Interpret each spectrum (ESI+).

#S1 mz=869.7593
mass=869.759;height=100 [C54H102NaO6+ (precursor)] mass=631.563;height=27 mass=629.549;height=14 mass=593.549;height=8 mass=587.543;height=1 [C39H71O3+] mass=589.550;height=1 mass=599.505;height=1 mass=538.528;height=1 mass=613.529;height=1
Assignment: Tentative composition C54H102NaO6+. Retention 10.7 min.

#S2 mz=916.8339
mass=617.547;height=100 [C40H73O4+] mass=916.830;height=100 [C58H110NO6+ (precursor)] mass=601.516;height=86 [C39H69O4+] mass=619.563;height=86 [C40H75O4+] mass=603.532;height=57 [C39H71O4+] mass=615.534;height=39 [C40H71O4+] mass=899.806;height=29 [C58H107O6+ (NH3 lost)] mass=629.549;height=22 [C41H73O4+] mass=589.518;height=18 [C38H69O4+] mass=907.774;height=10 mass=605.549;height=8 [C39H73O4+] mass=591.534;height=7 [C38H71O4+] mass=643.565;height=6 [C42H75O4+] mass=913.930;height=6
Assignment: [M+NH4]+ of TG 55:3, C58H106O6 (rule-based lipid annotation). Only the total of carbons and double bonds is known. Retention 10.7 min.

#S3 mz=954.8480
mass=954.847;height=100 [C61H112NO6+ (precursor)] mass=605.549;height=57 [C39H73O4+] mass=937.821;height=54 [C61H109O6+ (NH3 lost)] mass=653.549;height=52 [C43H73O4+] mass=655.565;height=42 [C43H75O4+] mass=657.582;height=12 [C43H77O4+] mass=315.269;height=8 [C22H35O+] mass=627.535;height=6 [C41H71O4+] mass=603.535;height=6 [C39H71O4+] mass=681.582;height=6 [C45H77O4+] mass=919.811;height=6 [C61H107O5+ (H2O + NH3 lost)] mass=940.831;height=6 [C60H110NO6+ (CH2 lost)] mass=631.566;height=5 [C41H75O4+] mass=608.569;height=5
Assignment: [M+NH4]+ of TG 58:5, C61H108O6 (rule-based lipid annotation). Sum composition; the individual chains are not resolved. Retention 10.7 min.

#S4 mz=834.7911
mass=619.564;height=100 [C40H75O4+] mass=561.524;height=85 [C37H69O3+] mass=537.523;height=57 [C35H69O3+] mass=617.549;height=52 mass=834.786;height=49 [C53H104NO5+ (precursor)] mass=575.503;height=15 mass=817.762;height=8 [C53H101O5+ (NH3 lost)] mass=563.540;height=4 [C37H71O3+] mass=617.177;height=4 mass=369.351;height=3 mass=559.759;height=2 mass=445.370;height=2 mass=535.505;height=2 mass=577.524;height=2
Assignment: C53H104NO5+; most likely C53H100O5 as [M+NH4]+. No structure assigned. Confidence 0.98. Retention 10.7 min.

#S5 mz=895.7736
mass=605.549;height=100 mass=577.518;height=99 mass=579.534;height=88 mass=895.774;height=51 [C56H104NaO6+ (precursor)] mass=265.254;height=6 [C18H33O+] mass=551.502;height=6 mass=239.237;height=5 [C16H31O+] mass=267.270;height=4 mass=313.276;height=2 mass=341.304;height=2 mass=247.245;height=2
Assignment: C56H104NaO6+; most likely C56H104O6 as [M+Na]+. No structure assigned. Confidence 0.93. Retention 10.7 min.

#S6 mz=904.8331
mass=605.546;height=100 mass=603.531;height=90 mass=577.515;height=60 mass=631.562;height=53 mass=904.828;height=52 [C57H110NO6+ (precursor)] mass=887.804;height=21 [C57H107O6+ (NH3 lost)] mass=606.590;height=18 mass=607.558;height=14 mass=265.253;height=8 [C18H33O+] mass=604.569;height=7 [C39H74NO3+] mass=901.970;height=7 mass=607.173;height=6 mass=606.963;height=6 mass=606.357;height=4
Assignment: Lipid: TG 54:2 (C57H106O6, [M+NH4]+). Sum composition; the individual chains are not resolved. Retention 10.7 min.

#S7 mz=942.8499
mass=631.565;height=100 [C41H75O4+] mass=942.848;height=83 [C60H112NO6+ (precursor)] mass=603.534;height=74 [C39H71O4+] mass=629.550;height=50 [C41H73O4+] mass=633.582;height=46 [C41H77O4+] mass=605.549;height=19 [C39H73O4+] mass=601.516;height=14 mass=645.581;height=13 [C42H77O4+] mass=657.580;height=12 [C43H77O4+] mass=575.504;height=10 [C37H67O4+] mass=925.818;height=8 [C60H109O6+ (NH3 lost)] mass=599.502;height=7 [C39H67O4+] mass=643.564;height=5 [C42H75O4+] mass=913.819;height=4 [C59H109O6+ (CH3N lost)]
Assignment: [M+NH4]+ of TG 57:4, C60H108O6 (rule-based lipid annotation). Retention 10.8 min.

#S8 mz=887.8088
mass=887.806;height=100 [C57H107O6+ (precursor)] mass=605.549;height=70 [C39H73O4+] mass=603.534;height=21 [C39H71O4+] mass=607.564;height=9 [C39H75O4+] mass=870.800;height=5 mass=590.557;height=5 mass=869.795;height=4 [C57H105O5+ (H2O lost)] mass=538.526;height=3 mass=614.556;height=2 mass=537.522;height=2 mass=589.554;height=2 mass=631.567;height=2
Assignment: C57H107O6+; most likely C57H106O6 as [M+H]+. No structure assigned. Confidence 0.97. Retention 10.8 min.

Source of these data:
Organism: Rattus norvegicus
Preparation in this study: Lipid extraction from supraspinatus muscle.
Study design: Rats received bilateral rotator cuff tears of the supraspinatus muscle. Muscle lipidomes were profiled at 0, 10, 30 and 60 days after surgery to follow changes over time.
Material: supraspinatus muscle
Setting: left shoulder
Health: rotator cuff tear
Time: 30 days after surgery
Study: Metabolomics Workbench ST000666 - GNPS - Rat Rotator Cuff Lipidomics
Tags: Metabolomics Workbench, ST000666, MS analysis
